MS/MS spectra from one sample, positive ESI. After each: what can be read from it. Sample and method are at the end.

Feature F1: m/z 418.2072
1) 330.6818/4
2) 136.1203/4
3) 135.1170/100 "C10H15+"
4) 107.0859/71 "C8H11+"
5) 105.0191/7 "C3H5O4+"
6) 93.0704/72 "C7H9+"
7) 91.0549/19 "C7H7+"
8) 87.0081/5 "C3H3O3+"
9) 79.0550/9 "C6H7+"
10) 53.0395/6 "C4H5+"
ID: Likely formula C19H28O9 ([M+NH4]+, ion C19H32NO9+). Class: Prenol lipids. Estimated probability 0.96. Collision energy 27.5.

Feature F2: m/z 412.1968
1) 395.1700/14 "C20H27O8+ loss of NH3"
2) 277.1073/5 "C15H17O5+"
3) 259.0965/18
4) 247.0969/8 "C14H15O4+"
5) 241.0860/12
6) 231.1018/11 "C14H15O3+"
7) 213.0912/11 "C14H13O2+"
8) 201.0913/5 "C13H13O2+"
9) 185.0961/10 "C13H13O+"
10) 171.0808/8 "C12H11O+"
11) 159.0813/5 "C11H11O+"
12) 143.0857/6 "C11H11+"
13) 83.0499/100 "C5H7O+"
14) 55.0552/62 "C4H7+"
ID: Likely formula C20H26O8 ([M+NH4]+, ion C20H30NO8+). Class: Prenol lipids. Estimated probability 0.99. Collision energy 27.5.

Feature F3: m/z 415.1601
1) 159.0293/23 "C6H7O5+"
2) 149.0964/100 "C10H13O+"
3) 145.0499/26 "C6H9O4+"
4) 127.0393/62 "C6H7O3+"
5) 121.1016/29 "C9H13+"
6) 121.0652/63 "C8H9O+"
7) 109.0288/46 "C6H5O2+"
8) 107.0497/81 "C7H7O+"
9) 97.0291/33 "C5H5O2+"
10) 93.0703/27 "C7H9+"
11) 87.0082/30 "C3H3O3+"
12) 85.0291/81 "C4H5O2+"
13) 81.0342/40 "C5H5O+"
14) 69.0344/45 "C4H5O+"
ID: Likely formula C19H26O10 ([M+H]+, ion C19H27O10+). Estimated probability 0.97. Collision energy 27.5.

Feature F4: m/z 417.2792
1) 417.2791/100 "C29H37O2+ (precursor)"
2) 157.1015/58 "C12H13+"
3) 145.1014/52 "C11H13+"
4) 143.0857/38 "C11H11+"
5) 133.1015/64 "C10H13+"
6) 131.0858/44 "C10H11+"
7) 121.1016/60 "C9H13+"
8) 119.0860/83 "C9H11+"
9) 109.0654/80 "C7H9O+"
10) 107.0861/54 "C8H11+"
11) 105.0704/64 "C8H9+"
12) 95.0861/38 "C7H11+"
13) 93.0704/46 "C7H9+"
14) 81.0707/39 "C6H9+"
ID: Best ion formula, uncertain: C29H37O2+. Estimated probability 0.77. Collision energy 27.5.

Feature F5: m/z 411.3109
1) 133.1014/45 "C10H13+"
2) 121.0652/48 "C8H9O+"
3) 119.0859/77 "C9H11+"
4) 107.0496/37 "C7H7O+"
5) 105.0704/100 "C8H9+"
6) 95.0862/62 "C7H11+"
7) 93.0705/56 "C7H9+"
8) 91.0548/84 "C7H7+"
9) 81.0706/89 "C6H9+"
10) 79.0550/69 "C6H7+"
11) 69.0707/66 "C5H9+"
12) 67.0550/59 "C5H7+"
13) 57.0708/38 "C4H9+"
14) 55.0551/52 "C4H7+"
ID: Likely formula C24H42O5 ([M+H]+, ion C24H43O5+). Estimated probability 0.77. Collision energy 27.5.

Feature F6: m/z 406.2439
1) 389.1351/8
2) 227.1646/49 "C13H23O3+"
3) 209.1537/17 "C13H21O2+"
4) 191.1432/12 "C13H19O+"
5) 169.1233/7 "C10H17O2+"
6) 149.1323/16 "C11H17+"
7) 121.1014/9 "C9H13+"
8) 109.1017/8 "C8H13+"
9) 109.0653/7 "C7H9O+"
10) 107.0859/16 "C8H11+"
11) 97.0654/100 "C6H9O+"
12) 95.0862/7 "C7H11+"
13) 93.0705/8 "C7H9+"
14) 81.0705/8 "C6H9+"
ID: Likely formula C19H32O8 ([M+NH4]+, ion C19H36NO8+). Estimated probability 0.98. Collision energy 27.5.

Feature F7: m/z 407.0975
1) 375.0714/96 "C18H15O9+ loss of CH4O"
2) 347.0763/15 "C17H15O8+ loss of C2H4O2"
3) 333.0607/13 "C16H13O8+ loss of C3H6O2"
4) 315.0504/20 "C16H11O7+ loss of C3H8O3"
5) 287.0552/28 "C15H11O6+"
6) 259.0605/33 "C14H11O5+"
7) 241.0345/9 "C10H9O7+"
8) 213.0030/13 "C8H5O7+"
9) 191.0703/14 "C11H11O3+"
10) 175.0392/100 "C10H7O3+"
11) 160.0159/9
12) 151.0392/51 "C8H7O3+"
13) 148.0519/10 "C9H8O2+•"
14) 83.0135/19 "C4H3O2+"
ID: Likely formula C19H18O10 ([M+H]+, ion C19H19O10+). Estimated probability 0.92. Collision energy 27.5.

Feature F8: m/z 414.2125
1) 279.1229/17 "C15H19O5+"
2) 261.1122/33
3) 243.1020/22
4) 215.1069/20 "C14H15O2+"
5) 169.1009/13 "C13H13+"
6) 131.0854/13 "C10H11+"
7) 121.0652/18 "C8H9O+"
8) 105.0702/18 "C8H9+"
9) 95.0496/18 "C6H7O+"
10) 91.0547/16 "C7H7+"
11) 85.0289/18 "C4H5O2+"
12) 83.0499/100 "C5H7O+"
13) 69.0342/19 "C4H5O+"
14) 55.0552/56 "C4H7+"
ID: Likely formula C20H28O8 ([M+NH4]+, ion C20H32NO8+). Class: Prenol lipids. Estimated probability 0.99. Collision energy 27.5.

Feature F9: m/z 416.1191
1) 168.0658/33 "C8H10NO3+"
2) 150.0552/100 "C8H8NO2+"
3) 122.0604/4 "C7H8NO+"
4) 94.0657/6 "C6H8N+"
ID: Best ion formula, uncertain: C17H22NO11+. Estimated probability 0.57. Collision energy 27.5.

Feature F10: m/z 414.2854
1) 414.2855/17 "C22H40NO6+ (precursor)"
2) 316.2121/63 "C16H30NO5+ loss of C6H10O"
3) 280.1911/6 "C16H26NO3+"
4) 214.1803/100 "C12H24NO2+"
5) 196.1700/8 "C12H22NO+"
6) 143.1068/6 "C8H15O2+"
7) 119.0859/9 "C9H11+"
8) 116.1074/50 "C6H14NO+"
9) 98.0970/9 "C6H12N+"
10) 96.0814/7 "C6H10N+"
11) 95.0861/11 "C7H11+"
12) 91.0548/6 "C7H7+"
13) 86.0607/14 "C4H8NO+"
14) 71.0863/8 "C5H11+"
ID: Best ion formula, uncertain: C22H40NO6+. Estimated probability 0.89. Collision energy 27.5.

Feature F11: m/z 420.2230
1) 145.0494/6 "C6H9O4+"
2) 137.1327/27 "C10H17+"
3) 127.0389/5 "C6H7O3+"
4) 105.0186/7 "C3H5O4+"
5) 95.0859/6 "C7H11+"
6) 85.0289/5 "C4H5O2+"
7) 81.0706/100 "C6H9+"
8) 79.0548/4 "C6H7+"
ID: Likely formula C19H30O9 ([M+NH4]+, ion C19H34NO9+). Estimated probability 0.98. Collision energy 27.5.
Chance of each structure for C19H30O9 [M+NH4]+: C=CC(C)(CCC=C(C)C)OC1OC(COC(=O)CC(=O)O)C(O)C(O)C1O, p=44% | CC(C)=CCCC(C)=CCOC1OC(COC(=O)CC(=O)O)C(O)C(O)C1O, p=33% | other, p=23%

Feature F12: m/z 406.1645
1) 259.1113/100 "C11H19N2O3S+"
2) 179.0488/10
3) 174.0949/14 "C8H16NOS+"
4) 162.0222/24 "C5H8NO3S+"
5) 157.0686/10 "C8H13OS+"
6) 156.1021/12 "C8H14NO2+"
7) 156.0844/23 "C8H14NS+"
8) 144.0114/9 "C5H6NO2S+"
9) 116.0169/23 "C4H6NOS+"
10) 98.0971/11 "C6H12N+"
11) 84.0451/24 "C4H6NO+"
12) 81.0706/19 "C6H9+"
13) 76.0223/19 "C2H6NS+"
14) 58.9959/11 "C2H3S+"
ID: Likely formula C16H27N3O7S ([M+H]+, ion C16H28N3O7S+). Class: Carboxylic acids and derivatives. Estimated probability 0.93. Collision energy 27.5.
Chance of each structure for C16H27N3O7S [M+H]+: CCCC(CC=O)SCC(NC(=O)CCC(N)C(=O)O)C(=O)NCC(=O)O, p=30% | other, p=70%

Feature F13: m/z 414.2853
1) 414.2854/11 "C22H40NO6+ (precursor)"
2) 316.2121/18 "C16H30NO5+ loss of C6H10O"
3) 214.1804/100 "C12H24NO2+"
4) 196.1698/8 "C12H22NO+"
5) 119.0859/4 "C9H11+"
6) 116.1074/24 "C6H14NO+"
7) 98.0970/5 "C6H12N+"
8) 95.0861/6 "C7H11+"
9) 86.0608/6 "C4H8NO+"
10) 71.0864/7 "C5H11+"
ID: Best ion formula, uncertain: C22H40NO6+. Estimated probability 0.89. Collision energy 27.5.

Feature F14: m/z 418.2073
1) 145.0498/14 "C6H9O4+"
2) 135.1170/51 "C10H15+"
3) 127.0392/24 "C6H7O3+"
4) 109.0289/7 "C6H5O2+"
5) 107.0860/47 "C8H11+"
6) 105.0188/18 "C3H5O4+"
7) 97.0289/9 "C5H5O2+"
8) 93.0705/100 "C7H9+"
9) 91.0548/17 "C7H7+"
10) 87.0083/11 "C3H3O3+"
11) 85.0291/27 "C4H5O2+"
12) 81.0342/9 "C5H5O+"
13) 79.0549/42 "C6H7+"
14) 69.0344/8 "C4H5O+"
ID: Likely formula C19H28O9 ([M+NH4]+, ion C19H32NO9+). Class: Prenol lipids. Estimated probability 0.98. Collision energy 27.5.

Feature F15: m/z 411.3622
1) 411.3626/60 "C29H47O+ (precursor)"
2) 203.1799/28 "C15H23+"
3) 189.1638/26 "C14H21+"
4) 163.1483/55 "C12H19+"
5) 149.1327/32 "C11H17+"
6) 135.1169/27 "C10H15+"
7) 121.1015/54 "C9H13+"
8) 119.0859/38 "C9H11+"
9) 109.1016/41 "C8H13+"
10) 107.0860/74 "C8H11+"
11) 105.0704/26 "C8H9+"
12) 95.0861/100 "C7H11+"
13) 93.0705/44 "C7H9+"
14) 81.0706/46 "C6H9+"
ID: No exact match. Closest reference: Katonic acid methyl ester, COC(=O)C1(C)CCC2(C)CCC3(C)C(=CCC4C5(C)CCC(O)C(C)(C)C5CCC43C)C2C1 ([M+H-H2O]+ 453.3727), shifted by -42.0106 (-C2H2O). Ion formula C29H47O+. Collision energy 27.5.

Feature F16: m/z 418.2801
1) 203.1796/100 "C15H23+"
2) 147.1169/33 "C11H15+"
3) 135.0442/23 "C8H7O2+"
4) 133.1008/25 "C10H13+"
5) 127.1118/34 "C8H15O+"
6) 119.0861/89 "C9H11+"
7) 109.1016/67 "C8H13+"
8) 105.0707/69 "C8H9+"
9) 93.0704/24 "C7H9+"
10) 91.0550/25 "C7H7+"
11) 81.0704/42 "C6H9+"
12) 69.9699/54
13) 69.0709/24 "C5H9+"
14) 67.0551/27 "C5H7+"
ID: Likely formula C21H36O7 ([M+NH4]+, ion C21H40NO7+). Class: Prenol lipids. Estimated probability 0.92. Collision energy 27.5.

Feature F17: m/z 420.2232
1) 145.0496/5 "C6H9O4+"
2) 137.1326/21 "C10H17+"
3) 127.0393/12 "C6H7O3+"
4) 109.0287/4 "C6H5O2+"
5) 105.0188/9 "C3H5O4+"
6) 97.0290/6 "C5H5O2+"
7) 95.0861/13 "C7H11+"
8) 87.0083/7 "C3H3O3+"
9) 85.0291/16 "C4H5O2+"
10) 81.0706/100 "C6H9+"
11) 79.0551/9 "C6H7+"
12) 69.0344/5 "C4H5O+"
ID: Likely formula C19H30O9 ([M+NH4]+, ion C19H34NO9+). Estimated probability 0.97. Collision energy 27.5.
Chance of each structure for C19H30O9 [M+NH4]+: C=CC(C)(CCC=C(C)C)OC1OC(COC(=O)CC(=O)O)C(O)C(O)C1O, p=44% | CC(C)=CCCC(C)=CCOC1OC(COC(=O)CC(=O)O)C(O)C(O)C1O, p=33% | other, p=23%

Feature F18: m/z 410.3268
1) 143.0870/39
2) 131.0855/43 "C10H11+"
3) 119.0860/48 "C9H11+"
4) 109.1014/56 "C8H13+"
5) 107.0858/58 "C8H11+"
6) 105.0703/100 "C8H9+"
7) 95.0863/37 "C7H11+"
8) 93.0707/36 "C7H9+"
9) 91.0549/62 "C7H7+"
10) 83.0500/49 "C5H7O+"
11) 81.0706/83 "C6H9+"
12) 79.0549/55 "C6H7+"
13) 67.0550/72 "C5H7+"
14) 55.0552/57 "C4H7+"
ID: The ion is C24H44NO4+. Estimated probability 0.97. Collision energy 27.5.

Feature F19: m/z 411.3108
1) 393.3000/36 "C24H41O4+ loss of H2O"
2) 375.2896/50 "C24H39O3+ loss of 2 H2O"
3) 139.0390/26 "C7H7O3+"
4) 127.0392/84 "C6H7O3+"
5) 111.0081/100 "C5H3O3+"
6) 109.1016/37 "C8H13+"
7) 97.1017/34 "C7H13+"
8) 95.0861/78 "C7H11+"
9) 83.0862/35 "C6H11+"
10) 81.0706/71 "C6H9+"
11) 69.0707/43 "C5H9+"
12) 68.9979/53 "C3HO2+"
13) 67.0551/55 "C5H7+"
14) 55.0552/37 "C4H7+"
ID: Likely formula C24H42O5 ([M+H]+, ion C24H43O5+). Class: Fatty Acyls. Estimated probability 1.00. Collision energy 27.5.

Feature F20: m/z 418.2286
1) 239.1491/100 "C10H23O6+"
2) 177.1122/6 "C8H17O4+"
3) 133.0862/38 "C6H13O3+"
4) 89.0604/73 "C4H9O2+"
5) 86.0972/4
6) 85.0291/9 "C4H5O2+"
7) 74.0607/4
ID: Likely formula C16H32O11 ([M+NH4]+, ion C16H36NO11+). Class: Organooxygen compounds. Estimated probability 0.99. Collision energy 27.5.
Chance of each structure for C16H32O11 [M+NH4]+: OCCOCCOCCOCCOCCOC1OC(CO)C(O)C(O)C1O (in silico), p=20% | other, p=80%

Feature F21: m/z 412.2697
1) 412.2697/62 "C22H38NO6+ (precursor)"
2) 244.1547/100 "C12H22NO4+"
3) 226.1442/10 "C12H20NO3+"
4) 212.1647/66 "C12H22NO2+"
5) 208.1334/24 "C12H18NO2+"
6) 184.1335/15 "C10H18NO2+"
7) 182.1541/16 "C11H20NO+"
8) 142.0865/15 "C7H12NO2+"
9) 119.0859/8 "C9H11+"
10) 98.0606/8 "C5H8NO+"
11) 95.0862/14 "C7H11+"
12) 91.0549/8 "C7H7+"
13) 86.0607/14 "C4H8NO+"
14) 69.0707/7 "C5H9+"
ID: Likely formula C22H37NO6 ([M+H]+, ion C22H38NO6+). Estimated probability 0.72. Collision energy 27.5.

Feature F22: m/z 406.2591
1) 329.2111/43 "C21H29O3+ loss of C2H7NO2"
2) 285.1852/100 "C19H25O2+"
3) 273.1491/22 "C17H21O3+"
4) 247.1331/39 "C15H19O3+"
5) 243.1381/25 "C16H19O2+"
6) 229.1225/58 "C15H17O2+"
7) 203.1070/78 "C13H15O2+"
8) 201.1278/11 "C14H17O+"
9) 189.0913/24 "C12H13O2+"
10) 184.0734/21 "C9H12O4+•"
11) 173.0961/11 "C12H13O+"
12) 109.1014/17 "C8H13+"
13) 67.0552/20 "C5H7+"
14) 57.0344/14 "C3H5O+"
ID: Likely formula C23H32O5 ([M+NH4]+, ion C23H36NO5+). Estimated probability 0.98. Collision energy 27.5.
Chance of each structure for C23H32O5 [M+NH4]+: COc1c(C(C)C)cc(C=O)c2c1OC(OC(C)=O)C1C(C)(C)CCCC21C (in silico), p=5% | COC(=O)C12CCCC(C)(C)C1CCc1cc(C(C)C)c(OC(C)=O)c(O)c12, p=4% | COC(=O)C1(C)CCCC2(C)c3cc(OC(C)=O)c(C(C)CO)cc3CCC12 (in silico), p=3% | COC(=O)c1cc(O)c2c(c1)C(C(C)CCC=C(C)COC(C)=O)CCC2C (in silico), p=3% | other, p=85%

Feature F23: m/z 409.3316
1) 391.3212/100 "C25H43O3+ loss of H2O"
2) 279.1967/16 "C17H27O3+"
3) 251.1648/15 "C15H23O3+"
4) 237.1488/14 "C14H21O3+"
5) 223.1330/12 "C13H19O3+"
6) 139.0392/23 "C7H7O3+"
7) 111.0082/31 "C5H3O3+"
8) 95.0861/12 "C7H11+"
9) 83.0863/12 "C6H11+"
10) 81.0707/14 "C6H9+"
11) 69.0708/19 "C5H9+"
12) 68.9980/15 "C3HO2+"
13) 57.0709/16 "C4H9+"
14) 55.0552/14 "C4H7+"
ID: The ion is C25H45O4+. Class: Fatty Acyls. Estimated probability 1.00. Collision energy 27.5.

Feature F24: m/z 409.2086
1) 244.1291/6 "C10H18N3O4+"
2) 223.1079/34 "C11H15N2O3+"
3) 187.1081/27 "C8H15N2O3+"
4) 177.1026/12 "C10H13N2O+"
5) 166.0866/25 "C9H12NO2+"
6) 159.1131/100 "C7H15N2O2+"
7) 120.0812/47 "C8H10N+"
8) 114.0919/18 "C6H12NO+"
9) 87.0560/16 "C3H7N2O+"
10) 72.0816/60 "C4H10N+"
11) 60.0453/19 "C2H6NO+"
12) 55.0550/5 "C4H7+"
ID: Likely formula C19H28N4O6 ([M+H]+, ion C19H29N4O6+). Class: Polypeptides. Estimated probability 0.99. Collision energy 27.5.
Chance of each structure for C19H28N4O6 [M+H]+: CC(C)C(NC(=O)C(N)CO)C(=O)NCC(=O)NC(Cc1ccccc1)C(=O)O (in silico), p=21% | other, p=79%

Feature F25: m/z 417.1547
1) 417.1555/24 "C22H25O8+ (precursor)"
2) 387.1445/12 "C21H23O7+ loss of CH2O"
3) 233.0808/6 "C13H13O4+"
4) 191.0705/16 "C11H11O3+"
5) 188.0707/7
6) 181.0497/54 "C9H9O4+"
7) 173.0601/13 "C11H9O2+"
8) 167.0706/100 "C9H11O3+"
9) 163.0757/6 "C10H11O2+"
10) 145.0650/9 "C10H9O+"
11) 131.0495/7 "C9H7O+"
12) 123.0445/9 "C7H7O2+"
13) 107.0496/8 "C7H7O+"
14) 103.0548/8 "C8H7+"
ID: The ion is C22H25O8+. Class: Furanoid lignans. Estimated probability 0.98. Collision energy 27.5.

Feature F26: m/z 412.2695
1) 412.2697/63 "C22H38NO6+ (precursor)"
2) 244.1546/100 "C12H22NO4+"
3) 226.1437/12 "C12H20NO3+"
4) 212.1647/69 "C12H22NO2+"
5) 208.1335/23 "C12H18NO2+"
6) 184.1334/17 "C10H18NO2+"
7) 182.1541/21 "C11H20NO+"
8) 142.0864/15 "C7H12NO2+"
9) 124.0760/8 "C7H10NO+"
10) 119.0860/11 "C9H11+"
11) 98.0606/8 "C5H8NO+"
12) 96.0812/7 "C6H10N+"
13) 95.0862/14 "C7H11+"
14) 86.0607/17 "C4H8NO+"
ID: Likely formula C22H37NO6 ([M+H]+, ion C22H38NO6+). Estimated probability 0.72. Collision energy 27.5.

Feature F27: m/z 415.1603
1) 149.0963/100 "C10H13O+"
2) 127.0392/55 "C6H7O3+"
3) 121.1013/30 "C9H13+"
4) 121.0652/63 "C8H9O+"
5) 109.0653/25 "C7H9O+"
6) 109.0289/44 "C6H5O2+"
7) 107.0496/73 "C7H7O+"
8) 97.0288/34 "C5H5O2+"
9) 93.0705/27 "C7H9+"
10) 91.0546/24 "C7H7+"
11) 87.0085/31 "C3H3O3+"
12) 85.0292/84 "C4H5O2+"
13) 81.0343/39 "C5H5O+"
14) 69.0343/35 "C4H5O+"
ID: Likely formula C19H26O10 ([M+H]+, ion C19H27O10+). Estimated probability 0.97. Collision energy 27.5.

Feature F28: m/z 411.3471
1) 393.3366/78 "C25H45O3+ loss of H2O"
2) 375.3260/47 "C25H43O2+ loss of 2 H2O"
3) 111.0446/18 "C6H7O2+"
4) 109.1016/18 "C8H13+"
5) 95.0863/38 "C7H11+"
6) 93.0704/15 "C7H9+"
7) 85.0291/100 "C4H5O2+"
8) 83.0862/15 "C6H11+"
9) 81.0706/40 "C6H9+"
10) 79.0549/13 "C6H7+"
11) 69.0708/25 "C5H9+"
12) 69.0343/21 "C4H5O+"
13) 67.0551/33 "C5H7+"
14) 55.0551/24 "C4H7+"
ID: Best ion formula, uncertain: C25H47O4+. Estimated probability 0.74. Collision energy 27.5.

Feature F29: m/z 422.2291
1) 279.1701/8
2) 239.1391/12 "C12H19N2O3+"
3) 166.0867/6 "C9H12NO2+"
4) 126.0551/7
5) 120.0812/12 "C8H10N+"
6) 86.0971/100 "C5H12N+"
7) 74.0608/9
ID: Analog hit: 2-[(2R)-2-[(2R)-2-formamido-4-(methylsulfanyl)butanamido]-4-methylpentanamido]-3-phenylpropanoic acid | CSCCC(NC=O)C(=O)NC(CC(C)C)C(=O)NC(Cc1ccccc1)C(=O)O | [M+H]+ | delta -15.9772 | +O -S. Likely C21H31N3O6, observed as [M+H]+. The scaffold is a hypothesis. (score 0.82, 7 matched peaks). Collision energy 27.5.

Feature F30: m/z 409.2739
1) 409.2737/36 "C27H37O3+ (precursor)"
2) 221.1536/50 "C14H21O2+"
3) 175.1120/26 "C12H15O+"
4) 165.0913/30 "C10H13O2+"
5) 147.1170/41 "C11H15+"
6) 145.1014/33 "C11H13+"
7) 119.0859/58 "C9H11+"
8) 105.0704/100 "C8H9+"
9) 95.0861/24 "C7H11+"
10) 95.0497/44 "C6H7O+"
11) 93.0705/37 "C7H9+"
12) 91.0548/31 "C7H7+"
13) 81.0706/28 "C6H9+"
14) 79.0549/19 "C6H7+"
ID: The ion is C27H37O3+. Estimated probability 0.99. Collision energy 27.5.

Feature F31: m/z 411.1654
1) 249.1124/100 "C14H17O4+"
2) 231.1018/37 "C14H15O3+"
3) 203.1064/12 "C13H15O2+"
4) 189.0918/6 "C12H13O2+"
5) 189.0549/10 "C11H9O3+"
6) 188.0833/6
7) 187.0750/6 "C12H11O2+"
8) 177.0547/16 "C10H9O3+"
9) 163.0759/11 "C10H11O2+"
10) 159.0804/8 "C11H11O+"
11) 99.0446/7 "C5H7O2+"
12) 97.0290/5 "C5H5O2+"
13) 85.0291/12 "C4H5O2+"
14) 69.0343/7 "C4H5O+"
ID: Likely formula C20H26O9 ([M+H]+, ion C20H27O9+). Estimated probability 0.84. Collision energy 27.5.

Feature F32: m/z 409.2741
1) 409.2744/67 "C27H37O3+ (precursor)"
2) 221.1539/77 "C14H21O2+"
3) 165.0914/37 "C10H13O2+"
4) 151.0756/33 "C9H11O2+"
5) 147.1170/38 "C11H15+"
6) 145.1015/39 "C11H13+"
7) 119.0859/66 "C9H11+"
8) 105.0704/100 "C8H9+"
9) 95.0863/31 "C7H11+"
10) 95.0498/54 "C6H7O+"
11) 93.0705/51 "C7H9+"
12) 91.0549/39 "C7H7+"
13) 81.0706/33 "C6H9+"
14) 79.0549/27 "C6H7+"
ID: The ion is C27H37O3+. Class: Prenol lipids. Estimated probability 0.99. Collision energy 27.5.

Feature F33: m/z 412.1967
1) 395.1693/19
2) 277.1072/13 "C15H17O5+"
3) 259.0963/19
4) 247.0975/11 "C14H15O4+"
5) 241.0869/12
6) 233.1176/24 "C14H17O3+"
7) 215.1066/53 "C14H15O2+"
8) 213.0911/19 "C14H13O2+"
9) 177.0547/71 "C10H9O3+"
10) 175.0756/12 "C11H11O2+"
11) 159.0442/25 "C10H7O2+"
12) 83.0499/100 "C5H7O+"
13) 69.0706/22 "C5H9+"
14) 55.0551/62 "C4H7+"
ID: Likely formula C20H26O8 ([M+NH4]+, ion C20H30NO8+). Class: Prenol lipids. Estimated probability 0.95. Collision energy 27.5.

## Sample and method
Organism listed for the study: Helianthus annuus
Acquired on: Q Exactive
Project: Reference metabolome of Helianthus annuus, several tissues, redundant spectra removed
